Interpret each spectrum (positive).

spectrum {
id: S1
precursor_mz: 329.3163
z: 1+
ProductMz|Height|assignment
127.1118|3|C8H15O+
128.1436|22|C8H18N+
142.1592|34|C9H20N+
157.1014|3|
159.1169|3|C12H15+
170.1540|62|C10H20NO+
188.1646|5|C10H22NO2+
223.1123|3|
223.1468|3|
237.1631|2|
265.1586|2|
269.1537|3|
283.1332|3|
283.1693|6|
311.1280|3|
311.1648|7|
311.3066|3|C19H39N2O+ loss of H2O
329.3165|100|C19H41N2O2+ precursor
}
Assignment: Likely formula C19H40N2O2 ([M+H]+, ion C19H41N2O2+). Retention 7.7 min.

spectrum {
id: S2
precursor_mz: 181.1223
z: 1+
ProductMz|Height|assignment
79.0549|1|C6H7+
81.0705|2|C6H9+
91.0547|1|C7H7+ loss of C4H10O2
93.0704|5|C7H9+ loss of C4H8O2
95.0860|6|C7H11+ loss of C4H6O2
107.0859|12|C8H11+ loss of C3H6O2
109.1015|1|C8H13+ loss of C3H4O2
119.0858|1|C9H11+ loss of C2H6O2
121.0650|1|C8H9O+ loss of C3H8O
121.1014|8|C9H13+ loss of C2H4O2
123.0806|2|C8H11O+ loss of C3H6O
125.0599|2|C7H9O2+ loss of C4H8
135.1169|25|C10H15+ loss of CH2O2
139.0754|4|C8H11O2+ loss of C3H6
145.1013|7|
153.1276|1|C10H17O+ loss of CO
163.1118|19|C11H15O+ loss of H2O
181.1223|100|C11H17O2+ precursor
}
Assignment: [M+H]+, C11H16O2, C1=C2C(C)(C)CCCC2(C)OC1=O, Dihydroactinidiolide [level 2]. Retention 7.8 min.

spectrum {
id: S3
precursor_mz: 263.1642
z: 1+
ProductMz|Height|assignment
107.0860|12|C8H11+
119.0858|17|C9H11+
133.1013|14|C10H13+
145.1014|10|
147.0806|13|C10H11O+
157.1013|12|C12H13+
159.1167|11|C12H15+
161.0961|18|C11H13O+
185.1324|10|C14H17+ loss of C2H6O3
189.0909|10|C12H13O2+ loss of C4H10O
203.1073|12|C13H15O2+ loss of C3H8O
203.1431|15|C14H19O+ loss of C2H4O2
207.1018|10|C12H15O3+ loss of C4H8
217.1226|18|C14H17O2+ loss of C2H6O
217.1580|10|
245.1176|19|
245.1541|34|C16H21O2+ loss of H2O
263.1645|100|C16H23O3+ precursor
}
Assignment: The ion is C16H23O3+. Retention 7.8 min.

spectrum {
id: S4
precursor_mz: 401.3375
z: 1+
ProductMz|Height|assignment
84.0451|2|
102.0554|4|
116.0709|80|C5H10NO2+
214.1802|100|C12H24NO2+
341.3161|8|
401.3374|45|C22H45N2O4+ precursor
}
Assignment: Likely formula C22H44N2O4 ([M+H]+, ion C22H45N2O4+). Retention 7.8 min.

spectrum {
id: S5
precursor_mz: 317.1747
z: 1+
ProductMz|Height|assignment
119.0858|23|C9H11+
157.1013|20|C12H13+
159.1167|20|C12H15+
171.1168|27|C13H15+
183.1168|22|C14H15+
187.1115|22|C13H15O+
197.1330|21|C15H17+
201.1272|19|C14H17O+
211.1124|21|C15H15O+
215.1071|23|C14H15O2+
229.1224|25|C15H17O2+ loss of C4H8O2
253.1589|29|C18H21O+ loss of CH2O2 + H2O
257.1535|27|
271.1336|24|C17H19O3+ loss of C2H6O
271.1698|52|C18H23O2+ loss of CH2O2
299.1287|25|
299.1648|63|C19H23O3+ loss of H2O
317.1752|100|C19H25O4+ precursor
}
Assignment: The ion is C19H25O4+. Retention 7.8 min.

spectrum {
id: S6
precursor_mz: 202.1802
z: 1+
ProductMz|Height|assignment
90.0555|27|C3H8NO2+
142.1591|44|C9H20N+ loss of C2H4O2
202.1802|100|C11H24NO2+ precursor
}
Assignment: Likely formula C11H23NO2 ([M+H]+, ion C11H24NO2+). Retention 7.8 min.

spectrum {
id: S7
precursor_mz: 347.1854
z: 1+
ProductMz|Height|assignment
93.0705|21|C7H9+
107.0859|22|C8H11+
119.0858|22|C9H11+
157.1012|23|C12H13+
159.1168|25|C12H15+
171.1169|22|C13H15+
185.1324|21|C14H17+
187.1478|20|C14H19+
227.1794|20|C17H23+
241.1219|20|
269.1540|23|C18H21O2+ loss of C2H6O3
283.1700|38|C19H23O2+ loss of CH2O2 + H2O
287.1646|24|C18H23O3+ loss of C2H4O2
301.1803|52|C19H25O3+ loss of CH2O2
311.1647|38|C20H23O3+ loss of 2 H2O
329.1383|22|
329.1752|64|C20H25O4+ loss of H2O
347.1858|100|C20H27O5+ precursor
}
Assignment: The ion is C20H27O5+. Retention 7.8 min.

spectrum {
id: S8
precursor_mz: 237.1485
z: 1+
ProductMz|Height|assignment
105.0703|2|
107.0859|2|
119.0858|4|C9H11+
131.0857|12|C10H11+
133.1013|2|
145.1012|15|
147.1168|2|
158.1091|2|
173.1325|62|C13H17+ loss of CH2O2 + H2O
191.1431|10|C13H19O+ loss of CH2O2
219.1380|100|C14H19O2+ loss of H2O
237.1480|4|C14H21O3+ precursor
}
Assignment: Likely formula C14H20O3 ([M+H]+, ion C14H21O3+). Retention 7.8 min.

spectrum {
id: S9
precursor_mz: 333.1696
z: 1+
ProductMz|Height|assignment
105.0702|22|C8H9+
107.0860|23|C8H11+
109.1016|40|C8H13+
121.1014|23|C9H13+
145.1014|24|
157.1010|27|C12H13+
159.1174|22|C12H15+
171.1170|28|C13H15+
227.1431|31|C16H19O+
241.1587|27|C17H21O+ loss of C2H4O4
255.1375|23|
269.1541|54|C18H21O2+ loss of CH2O2 + H2O
273.1492|21|C17H21O3+ loss of C2H4O2
287.1648|79|C18H23O3+ loss of CH2O2
297.1494|23|C19H21O3+ loss of 2 H2O
315.1597|74|C19H23O4+ loss of H2O
315.1959|34|
333.1697|100|C19H25O5+ precursor
}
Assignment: The ion is C19H25O5+. Retention 7.8 min.

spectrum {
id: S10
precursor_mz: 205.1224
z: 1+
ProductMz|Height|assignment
85.0290|21|C4H5O2+
93.0704|3|C7H9+
105.0703|2|C8H9+
107.0859|5|C8H11+ loss of C5H6O2
109.0651|2|C7H9O+ loss of C6H8O
119.0858|8|C9H11+ loss of C4H6O2
121.0651|1|C8H9O+ loss of C5H8O
121.1014|8|C9H13+ loss of C4H4O2
145.1012|5|
147.0806|3|C10H11O+ loss of C3H6O
149.0961|2|C10H13O+ loss of C3H4O
159.0804|2|C11H11O+ loss of C2H6O
159.1169|3|C12H15+ loss of CH2O2
163.1118|10|C11H15O+ loss of C2H2O
164.0833|2|
175.1118|3|C12H15O+ loss of CH2O
187.1119|2|C13H15O+ loss of H2O
205.1224|100|C13H17O2+ precursor
}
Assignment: The ion is C13H17O2+. Retention 7.8 min.

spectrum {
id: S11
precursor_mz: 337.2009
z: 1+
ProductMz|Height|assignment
97.0289|30|C5H5O2+
119.0857|5|C9H11+
123.0807|6|C8H11O+
133.1012|5|C10H13+
151.0755|39|C9H11O2+
161.0961|5|C11H13O+
175.1119|8|C12H15O+
189.1275|14|C13H17O+
207.1380|19|C13H19O2+
217.1226|7|C14H17O2+
231.1378|4|C15H19O2+
235.1329|100|C14H19O3+
273.1488|6|C17H21O3+ loss of C2H8O2
291.1592|5|C17H23O4+ loss of C2H6O
305.1741|10|
319.1539|7|
319.1903|7|
337.2010|95|C19H29O5+ precursor
}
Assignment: Likely formula C19H28O5 ([M+H]+, ion C19H29O5+). Retention 7.9 min.

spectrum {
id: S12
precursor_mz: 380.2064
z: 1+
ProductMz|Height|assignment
90.0555|13|
107.0858|3|
142.1591|21|
171.1167|3|
202.1802|100|C11H24NO2+
253.1590|3|
257.1533|4|
271.1693|6|C18H23O2+
281.1542|4|
285.1487|4|
299.1643|12|C19H23O3+ loss of CH7NO3
303.1593|3|
317.1745|12|
327.1593|8|C20H23O4+ loss of 2 H2O + NH3
345.1329|3|
345.1695|20|
363.1420|3|
363.1803|17|C20H27O6+ loss of NH3
}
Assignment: The ion is C20H30NO6+. Retention 7.9 min.

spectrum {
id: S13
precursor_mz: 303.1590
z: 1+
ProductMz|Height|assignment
107.0861|7|C8H11+
119.0858|10|C9H11+
145.1012|7|
157.1013|8|C12H13+
159.1167|7|C12H15+
171.1169|7|C13H15+
183.1172|7|C14H15+
197.1327|9|C15H17+
201.0911|7|C13H13O2+
211.1482|7|C16H19+ loss of C2H4O4
215.1429|8|C15H19O+ loss of C3H4O3
239.1427|9|
241.1587|9|C17H21O+ loss of CH2O3
243.1380|12|C16H19O2+ loss of C2H4O2
257.1541|21|C17H21O2+ loss of CH2O2
267.1385|8|C18H19O2+ loss of 2 H2O
285.1492|27|C18H21O3+ loss of H2O
303.1594|100|C18H23O4+ precursor
}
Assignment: The ion is C18H23O4+. Retention 7.9 min.

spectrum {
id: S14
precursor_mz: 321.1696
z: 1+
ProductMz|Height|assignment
107.0860|23|C8H11+
119.0858|28|C9H11+
145.1012|28|
147.0806|28|C10H11O+
159.1171|26|C12H15+
171.1172|24|C13H15+
173.1326|25|C13H17+
175.1119|23|C12H15O+
215.1432|32|C15H19O+
243.1378|41|
257.1537|63|C17H21O2+ loss of CH2O2 + H2O
261.1489|44|C16H21O3+ loss of C2H4O2
275.1649|51|C17H23O3+ loss of CH2O2
285.1492|38|C18H21O3+ loss of 2 H2O
303.1598|80|C18H23O4+ loss of H2O
303.1955|25|
304.1617|36|
321.1699|100|C18H25O5+ precursor
}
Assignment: Likely formula C18H24O5 ([M+H]+, ion C18H25O5+). Retention 7.9 min.

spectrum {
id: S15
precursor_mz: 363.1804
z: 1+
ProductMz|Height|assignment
107.0859|26|C8H11+
119.0858|28|C9H11+
133.1013|28|C10H13+
145.1015|23|
161.0960|24|C11H13O+
173.0969|22|C12H13O+
187.1118|22|C13H15O+
257.1537|30|C17H21O2+
271.1699|36|C18H23O2+ loss of C2H4O4
281.1541|28|C19H21O2+ loss of CH6O4
285.1485|25|
299.1647|49|C19H23O3+ loss of CH2O2 + H2O
303.1595|25|C18H23O4+ loss of C2H4O2
317.1756|41|C19H25O4+ loss of CH2O2
327.1597|42|C20H23O4+ loss of 2 H2O
345.1700|72|C20H25O5+ loss of H2O
345.2073|24|
363.1801|100|C20H27O6+ precursor
}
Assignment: The ion is C20H27O6+. Retention 7.9 min.

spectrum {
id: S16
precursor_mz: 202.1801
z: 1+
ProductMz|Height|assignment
90.0555|30|C3H8NO2+
142.1592|44|C9H20N+ loss of C2H4O2
167.1432|1|
202.1803|100|C11H24NO2+ precursor
}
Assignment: Likely formula C11H23NO2 ([M+H]+, ion C11H24NO2+). Retention 7.9 min.
Candidates for C11H23NO2 [M+H]+, with the chance of each: CCCCCC(CC)NC(C)C(=O)O (27%) | something else (73%)

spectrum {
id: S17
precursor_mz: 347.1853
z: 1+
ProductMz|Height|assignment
81.0705|21|C6H9+
93.0704|19|C7H9+
107.0860|20|C8H11+
119.0857|22|C9H11+
145.1012|24|
157.1011|25|C12H13+
159.1170|20|C12H15+
171.1164|21|
183.1170|19|C14H15+
227.1068|19|C15H15O2+
241.1586|19|C17H21O+
269.1538|24|C18H21O2+ loss of C2H6O3
283.1695|48|C19H23O2+ loss of CH2O2 + H2O
287.1641|19|
301.1802|31|C19H25O3+ loss of CH2O2
311.1645|40|C20H23O3+ loss of 2 H2O
329.1750|69|C20H25O4+ loss of H2O
347.1854|100|C20H27O5+ precursor
}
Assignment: The ion is C20H27O5+. Retention 7.9 min.

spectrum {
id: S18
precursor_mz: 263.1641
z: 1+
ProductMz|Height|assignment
81.0705|4|C6H9+
105.0702|4|C8H9+
107.0859|3|C8H11+
119.0857|9|C9H11+
133.1013|7|C10H13+
135.0805|5|C9H11O+
143.0856|4|C11H11+
147.0805|14|C10H11O+
157.1012|4|C12H13+
159.1168|6|C12H15+
161.0960|11|C11H13O+
163.0754|3|C10H11O2+
185.1325|5|C14H17+ loss of C2H6O3
189.0910|8|C12H13O2+ loss of C4H10O
203.1430|9|C14H19O+ loss of C2H4O2
207.1015|10|C12H15O3+ loss of C4H8
245.1536|8|C16H21O2+ loss of H2O
263.1641|100|C16H23O3+ precursor
}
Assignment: The ion is C16H23O3+. Retention 7.9 min.

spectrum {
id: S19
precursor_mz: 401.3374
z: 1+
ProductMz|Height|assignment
84.0449|2|
102.0553|4|
116.0708|73|C5H10NO2+
214.1800|100|C12H24NO2+
341.3160|5|
383.3268|2|
401.3372|37|C22H45N2O4+ precursor
}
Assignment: Likely formula C22H44N2O4 ([M+H]+, ion C22H45N2O4+). Retention 8.0 min.

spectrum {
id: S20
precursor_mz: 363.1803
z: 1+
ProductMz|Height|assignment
107.0859|33|C8H11+
119.0859|33|C9H11+
121.1015|27|C9H13+
135.0805|28|C9H11O+
145.1014|31|
157.1012|32|C12H13+
159.1169|32|C12H15+
257.1541|39|C17H21O2+
271.1695|38|C18H23O2+ loss of C2H4O4
281.1540|30|C19H21O2+ loss of CH6O4
285.1489|31|C18H21O3+ loss of C2H6O3
299.1642|64|
317.1751|48|C19H25O4+ loss of CH2O2
327.1593|50|C20H23O4+ loss of 2 H2O
345.1698|90|C20H25O5+ loss of H2O
345.2071|29|
346.1719|30|
363.1801|100|C20H27O6+ precursor
}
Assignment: The ion is C20H27O6+. Retention 8.0 min.

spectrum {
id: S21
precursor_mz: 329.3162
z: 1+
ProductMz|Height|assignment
111.1172|3|
127.1119|25|C8H15O+
128.1435|43|C8H18N+
140.1434|17|C9H18N+
142.1591|37|C9H20N+
158.1540|17|C9H20NO+
170.1540|88|C10H20NO+
172.1695|8|C10H22NO+
201.1961|3|
311.3056|20|
329.3162|100|C19H41N2O2+ precursor
}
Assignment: The ion is C19H41N2O2+. Retention 8.0 min.

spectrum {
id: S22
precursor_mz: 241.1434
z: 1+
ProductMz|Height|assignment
93.0704|14|C7H9+
95.0860|18|C7H11+
107.0860|35|C8H11+
109.1016|14|C8H13+
119.0857|20|C9H11+
121.1014|93|C9H13+
123.0807|18|C8H11O+
125.0964|37|C8H13O+
135.1170|100|C10H15+
145.1011|17|
153.1272|13|C10H17O+ loss of C3H4O3
159.1170|19|C12H15+ loss of CH6O4
163.1118|48|C11H15O+ loss of C2H6O3
177.1274|25|C12H17O+ loss of CH2O2 + H2O
181.1225|32|C11H17O2+ loss of C2H4O2
205.1225|52|C13H17O2+ loss of 2 H2O
223.1323|33|
241.1439|55|C13H21O4+ precursor
}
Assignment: Likely formula C13H20O4 ([M+H]+, ion C13H21O4+). Retention 8.0 min.

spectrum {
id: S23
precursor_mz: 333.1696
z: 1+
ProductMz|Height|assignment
93.0705|22|C7H9+
107.0860|32|C8H11+
119.0856|22|C9H11+
149.0597|31|C9H9O2+
157.1013|31|C12H13+
159.1168|21|C12H15+
162.0681|56|C10H10O2+•
171.1169|24|C13H15+
172.1698|41|
227.1428|21|
241.1589|22|C17H21O+ loss of C2H4O4
269.1540|37|C18H21O2+ loss of CH2O2 + H2O
273.1493|25|C17H21O3+ loss of C2H4O2
287.1647|49|C18H23O3+ loss of CH2O2
297.1491|27|C19H21O3+ loss of 2 H2O
315.1596|56|C19H23O4+ loss of H2O
315.1958|40|
333.1692|100|C19H25O5+ precursor
}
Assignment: The ion is C19H25O5+. Retention 8.0 min.

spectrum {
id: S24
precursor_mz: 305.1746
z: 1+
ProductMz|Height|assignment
109.0651|16|C7H9O+
119.0857|18|C9H11+
134.0733|38|C9H10O+•
145.1012|16|
151.0753|17|C9H11O2+
157.1013|19|C12H13+
159.1170|18|C12H15+
161.0962|17|C11H13O+
171.1169|18|C13H15+
172.1698|28|
201.1277|16|C14H17O+
241.1587|20|C17H21O+ loss of CH2O2 + H2O
245.1536|25|C16H21O2+ loss of C2H4O2
247.1326|32|
259.1694|33|C17H23O2+ loss of CH2O2
269.1539|23|C18H21O2+ loss of 2 H2O
287.1644|52|C18H23O3+ loss of H2O
305.1752|100|C18H25O4+ precursor
}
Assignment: The ion is C18H25O4+. Retention 8.1 min.

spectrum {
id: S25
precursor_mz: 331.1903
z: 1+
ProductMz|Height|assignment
81.0704|16|C6H9+
95.0862|15|C7H11+
107.0858|17|C8H11+
119.0858|21|C9H11+
169.1014|15|C13H13+
171.1168|20|C13H15+
183.1169|19|C14H15+
197.1329|15|C15H17+
203.1070|16|C13H15O2+
225.1274|21|C16H17O+
267.1729|20|
271.1685|15|
285.1488|25|C18H21O3+ loss of C2H6O
285.1850|32|C19H25O2+ loss of CH2O2
295.1693|17|C20H23O2+ loss of 2 H2O
313.1431|33|
313.1798|51|C20H25O3+ loss of H2O
331.1902|100|C20H27O4+ precursor
}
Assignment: The ion is C20H27O4+. Retention 8.1 min.

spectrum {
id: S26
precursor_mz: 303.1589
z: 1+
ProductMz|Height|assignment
145.1013|15|
157.1013|16|C12H13+
159.1166|15|C12H15+
163.0754|19|C10H11O2+
173.1327|19|C13H17+
197.1329|21|C15H17+
201.1276|17|C14H17O+
211.1476|16|
215.1429|15|C15H19O+ loss of C3H4O3
239.1434|19|C17H19O+ loss of CH2O2 + H2O
243.1375|29|
257.1536|36|C17H21O2+ loss of CH2O2
261.1488|15|C16H21O3+ loss of C2H2O
267.1385|15|C18H19O2+ loss of 2 H2O
285.1490|45|C18H21O3+ loss of H2O
285.1848|16|
289.1182|24|
303.1593|100|C18H23O4+ precursor
}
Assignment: The ion is C18H23O4+. Retention 8.1 min.
Candidates for C18H22O4 [M+H]+, with the chance of each: CC(=O)C=CC=C(C)C=CC1=C(C)C(=O)CCC1(C)C(=O)O (in silico) (13%) | CC(C=CC=C(C)C(=O)O)=CC=CC=C(C)C=C(C)C(=O)O (8%) | CC(=O)C=CC=C(C)C=CC1=C(C(=O)O)C(=O)CCC1(C)C (in silico) (3%) | something else (76%)

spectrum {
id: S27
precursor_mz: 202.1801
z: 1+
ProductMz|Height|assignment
85.0654|1|
90.0555|29|C3H8NO2+
142.1591|45|C9H20N+ loss of C2H4O2
167.1432|1|
202.1802|100|C11H24NO2+ precursor
}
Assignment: Likely formula C11H23NO2 ([M+H]+, ion C11H24NO2+). Likely class: Carboxylic acids and derivatives. Retention 8.1 min.
Candidates for C11H23NO2 [M+H]+, with the chance of each: CCCCCC(CC)NC(C)C(=O)O (27%) | something else (73%)

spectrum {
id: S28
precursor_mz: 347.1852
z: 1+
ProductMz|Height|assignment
105.0702|19|C8H9+
107.0858|22|C8H11+
119.0856|20|C9H11+
133.1014|20|C10H13+
135.0803|24|C9H11O+
145.1012|23|
157.1013|24|C12H13+
171.1169|23|C13H15+
173.0961|20|C12H13O+
255.1743|27|C18H23O+ loss of C2H4O4
269.1539|24|C18H21O2+ loss of C2H6O3
283.1695|45|C19H23O2+ loss of CH2O2 + H2O
287.1646|22|C18H23O3+ loss of C2H4O2
301.1803|44|C19H25O3+ loss of CH2O2
311.1646|30|C20H23O3+ loss of 2 H2O
329.1380|20|
329.1752|70|C20H25O4+ loss of H2O
347.1854|100|C20H27O5+ precursor
}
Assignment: The ion is C20H27O5+. Retention 8.1 min.

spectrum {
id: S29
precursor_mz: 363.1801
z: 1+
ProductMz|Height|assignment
95.0860|24|C7H11+
107.0858|30|C8H11+
119.0858|24|C9H11+
123.0804|23|C8H11O+
133.1012|25|C10H13+
145.1010|26|
157.1010|30|C12H13+
159.1171|28|C12H15+
171.1168|23|C13H15+
257.1541|26|C17H21O2+
271.1701|29|C18H23O2+ loss of C2H4O4
285.1492|27|C18H21O3+ loss of C2H6O3
299.1647|48|C19H23O3+ loss of CH2O2 + H2O
317.1748|40|C19H25O4+ loss of CH2O2
327.1592|44|C20H23O4+ loss of 2 H2O
345.1698|75|C20H25O5+ loss of H2O
345.2073|27|
363.1801|100|C20H27O6+ precursor
}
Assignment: The ion is C20H27O6+. Retention 8.1 min.

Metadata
Source given for the study: environmental samples
Instrument: Q Exactive
Preparation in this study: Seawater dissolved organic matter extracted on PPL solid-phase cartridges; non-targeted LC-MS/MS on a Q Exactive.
Extract: PPL solid-phase extraction
Material: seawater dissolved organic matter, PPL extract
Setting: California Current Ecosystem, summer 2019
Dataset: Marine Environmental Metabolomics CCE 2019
